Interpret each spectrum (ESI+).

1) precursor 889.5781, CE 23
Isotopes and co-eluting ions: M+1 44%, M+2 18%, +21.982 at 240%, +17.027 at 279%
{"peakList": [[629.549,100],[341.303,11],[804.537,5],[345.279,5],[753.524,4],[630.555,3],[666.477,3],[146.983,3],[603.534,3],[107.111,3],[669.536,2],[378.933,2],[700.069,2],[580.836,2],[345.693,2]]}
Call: [M+H]+ of PI 38:3, C47H85O13P. Estimated probability 0.97. Observed at 415 s.
Fragment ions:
m/z 753.524 C46H74O6P+ (CH12O7 lost)
m/z 629.549 C41H73O4+
m/z 345.279 C23H37O2+

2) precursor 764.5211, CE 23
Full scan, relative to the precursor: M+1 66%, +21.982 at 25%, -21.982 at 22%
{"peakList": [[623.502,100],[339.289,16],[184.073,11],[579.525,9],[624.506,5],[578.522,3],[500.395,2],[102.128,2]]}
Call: The ion is C43H75NO8P+. Likely class: Glycerophospholipids. Estimated probability 0.98. Observed at 417 s.
Fragment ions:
m/z 623.502 C41H67O4+ (C2H8NO4P lost)
m/z 339.289 C21H39O3+
m/z 184.073 C5H15NO4P+

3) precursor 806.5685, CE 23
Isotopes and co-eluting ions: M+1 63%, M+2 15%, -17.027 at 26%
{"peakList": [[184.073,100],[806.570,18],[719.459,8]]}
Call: [M+H]+ of PC 38:6, C46H80NO8P. Estimated probability 0.97. Observed at 417 s.
Fragment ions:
m/z 806.570 C46H81NO8P+ (precursor)
m/z 184.073 C5H15NO4P+

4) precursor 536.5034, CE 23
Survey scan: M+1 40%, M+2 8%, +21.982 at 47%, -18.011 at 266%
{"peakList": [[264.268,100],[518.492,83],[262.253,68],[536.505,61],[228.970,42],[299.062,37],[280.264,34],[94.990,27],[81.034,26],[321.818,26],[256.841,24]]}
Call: Ion C34H66NO3+, likely [M+H]+ of C34H65NO3; structure open. Likely class: Sphingolipids. Estimated probability 0.93. Observed at 422 s.
Fragment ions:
m/z 536.505 C34H66NO3+ (precursor)
m/z 518.492 C34H64NO2+ (H2O lost)
m/z 280.264 C18H34NO+
m/z 264.268 C18H34N+
m/z 262.253 C18H32N+
m/z 81.034 C5H5O+

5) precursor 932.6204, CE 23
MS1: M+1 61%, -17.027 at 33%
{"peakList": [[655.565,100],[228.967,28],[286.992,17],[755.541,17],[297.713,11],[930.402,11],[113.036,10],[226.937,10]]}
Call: [M+NH4]+ of PI 40:4, C49H87O13P (rule-based lipid annotation). Observed at 424 s.
Fragment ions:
m/z 755.541 C39H80O11P+ (C10H11NO2 lost)
m/z 655.565 C43H75O4+
m/z 113.036 C2H10O3P+

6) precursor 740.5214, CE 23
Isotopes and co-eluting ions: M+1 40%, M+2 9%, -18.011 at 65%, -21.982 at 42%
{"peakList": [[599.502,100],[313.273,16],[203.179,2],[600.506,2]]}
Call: PE 36:4, C41H74NO8P, [M+H]+; phosphatidylethanolamine by its class-specific fragments. Sum composition; the individual chains are not resolved. Observed at 425 s.
Fragment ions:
m/z 599.502 C39H67O4+ (C2H8NO4P lost)
m/z 313.273 C19H37O3+

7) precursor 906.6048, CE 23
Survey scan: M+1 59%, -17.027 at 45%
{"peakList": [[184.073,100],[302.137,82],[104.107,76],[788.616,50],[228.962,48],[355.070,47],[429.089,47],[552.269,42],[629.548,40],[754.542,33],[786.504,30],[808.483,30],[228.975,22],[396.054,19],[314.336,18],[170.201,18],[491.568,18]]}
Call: The ion is C47H89NO13P+. Likely class: Glycerophospholipids. This ion alone may not settle the call. Estimated probability 0.95. Observed at 426 s.
Fragment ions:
m/z 788.616 C44H87NO8P+ (C3H2O5 lost)
m/z 786.504 C42H75O11P+•
m/z 629.548 C41H73O4+
m/z 552.269 C25H45O11P+•
m/z 302.137 C10H25NO7P+
m/z 228.975 C4H6O9P+
m/z 184.073 C5H15NO4P+

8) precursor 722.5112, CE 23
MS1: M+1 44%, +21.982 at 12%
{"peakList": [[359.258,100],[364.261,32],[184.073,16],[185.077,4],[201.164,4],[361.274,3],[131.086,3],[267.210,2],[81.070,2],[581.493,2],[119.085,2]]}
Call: The ion is C41H73NO7P+. Likely class: Glycerophospholipids. Estimated probability 1.00. Observed at 426 s.
Fragment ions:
m/z 364.261 C18H39NO4P+
m/z 359.258 C23H35O3+
m/z 184.073 C5H15NO4P+

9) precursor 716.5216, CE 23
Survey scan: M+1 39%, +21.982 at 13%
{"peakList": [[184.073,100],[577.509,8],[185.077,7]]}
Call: Tentative composition C39H75NO8P+. Observed at 426 s.
Fragment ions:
m/z 184.073 C5H15NO4P+

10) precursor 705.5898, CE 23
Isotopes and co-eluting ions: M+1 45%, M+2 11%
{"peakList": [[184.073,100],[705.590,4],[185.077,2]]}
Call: The ion is C39H82N2O6P+. Likely class: Sphingolipids. Estimated probability 1.00. Observed at 427 s.
Fragment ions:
m/z 705.590 C39H82N2O6P+ (precursor)
m/z 184.073 C5H15NO4P+

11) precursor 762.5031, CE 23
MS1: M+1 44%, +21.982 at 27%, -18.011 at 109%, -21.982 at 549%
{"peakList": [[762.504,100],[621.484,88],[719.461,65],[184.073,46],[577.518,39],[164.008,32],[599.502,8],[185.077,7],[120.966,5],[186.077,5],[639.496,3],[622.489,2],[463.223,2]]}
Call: The ion is C41H74NNaO8P+. Likely class: Glycerophospholipids. This ion alone may not settle the call. Estimated probability 0.97. Observed at 428 s.
Fragment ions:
m/z 762.504 C41H74NNaO8P+ (precursor)
m/z 719.461 C39H69NaO8P+ (C2H5N lost)
m/z 621.484 C39H66NaO4+ (C2H8NO4P lost)
m/z 164.008 C2H8NNaO4P+

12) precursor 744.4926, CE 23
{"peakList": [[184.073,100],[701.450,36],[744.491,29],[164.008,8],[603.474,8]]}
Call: The ion is C41H72NNaO7P+. Likely class: Glycerophospholipids. Estimated probability 0.96. Observed at 428 s.
Fragment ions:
m/z 744.491 C41H72NNaO7P+ (precursor)
m/z 701.450 C39H67NaO7P+ (C2H5N lost)
m/z 603.474 C39H64NaO3+ (C2H8NO4P lost)
m/z 164.008 C2H8NNaO4P+

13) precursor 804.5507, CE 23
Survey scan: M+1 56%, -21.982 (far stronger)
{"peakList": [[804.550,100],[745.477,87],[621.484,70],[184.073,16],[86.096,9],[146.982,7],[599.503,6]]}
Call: The ion is C44H80NNaO8P+. Likely class: Glycerophospholipids. Estimated probability 0.99. Observed at 430 s.
Fragment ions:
m/z 804.550 C44H80NNaO8P+ (precursor)
m/z 745.477 C41H71NaO8P+ (C3H9N lost)
m/z 146.982 C2H5NaO4P+
m/z 86.096 C5H12N+

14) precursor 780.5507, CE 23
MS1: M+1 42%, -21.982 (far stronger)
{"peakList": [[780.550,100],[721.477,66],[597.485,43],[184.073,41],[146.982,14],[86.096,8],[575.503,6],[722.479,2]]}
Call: Ion C42H80NNaO8P+, likely [M+Na]+ of C42H80NO8P; structure open. Likely class: Glycerophospholipids. Estimated probability 0.96. Observed at 432 s.
Fragment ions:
m/z 780.550 C42H80NNaO8P+ (precursor)
m/z 721.477 C39H71NaO8P+ (C3H9N lost)
m/z 575.503 C37H67O4+
m/z 146.982 C2H5NaO4P+
m/z 86.096 C5H12N+

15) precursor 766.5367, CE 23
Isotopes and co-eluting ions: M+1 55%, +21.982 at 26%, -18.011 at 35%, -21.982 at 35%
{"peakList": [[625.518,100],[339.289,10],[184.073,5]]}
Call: The ion is C43H77NO8P+. Likely class: Glycerophospholipids. Estimated probability 0.99. Observed at 432 s.
Fragment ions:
m/z 625.518 C41H69O4+ (C2H8NO4P lost)
m/z 339.289 C21H39O3+
m/z 184.073 C5H15NO4P+

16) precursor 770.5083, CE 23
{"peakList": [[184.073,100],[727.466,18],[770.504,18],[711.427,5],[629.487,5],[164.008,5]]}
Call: The ion is C43H74NNaO7P+. Likely class: Glycerophospholipids. This ion alone may not settle the call. Estimated probability 0.94. Observed at 434 s.
Fragment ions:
m/z 770.504 C43H74NNaO7P+ (precursor)
m/z 727.466 C41H69NaO7P+ (C2H5N lost)
m/z 164.008 C2H8NNaO4P+

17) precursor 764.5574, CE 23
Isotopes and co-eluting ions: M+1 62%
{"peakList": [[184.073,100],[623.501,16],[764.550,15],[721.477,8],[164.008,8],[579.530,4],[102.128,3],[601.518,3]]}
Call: ether phosphatidylcholine; PC O-36:6; C44H78NO7P; [M+H]+. Observed at 435 s.
Fragment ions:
m/z 764.550 C44H79NO7P+ (precursor)
m/z 623.501 C34H72O7P+ (C10H7N lost)
m/z 184.073 C5H15NO4P+

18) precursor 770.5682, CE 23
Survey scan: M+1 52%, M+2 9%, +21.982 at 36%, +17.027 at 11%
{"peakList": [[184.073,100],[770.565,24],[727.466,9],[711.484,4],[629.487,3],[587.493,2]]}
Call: The ion is C43H81NO8P+. Likely class: Glycerophospholipids. Estimated probability 0.94. Observed at 438 s.
Fragment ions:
m/z 770.565 C43H81NO8P+ (precursor)
m/z 184.073 C5H15NO4P+

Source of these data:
Organism or sample type: Homo sapiens
MS platform: Thermo Orbitrap Exploris 240
Sample: time: 48 hours post infection; treatment: mock infection; strain: HFF-hTERT fibroblasts; material: cultured fibroblast cells; chromatography: Reversed phase; Phenomenex Kinetex C18 (100 x 2.1mm,2.6um); sample source: Primary human fibroblast cells (HFF)
Data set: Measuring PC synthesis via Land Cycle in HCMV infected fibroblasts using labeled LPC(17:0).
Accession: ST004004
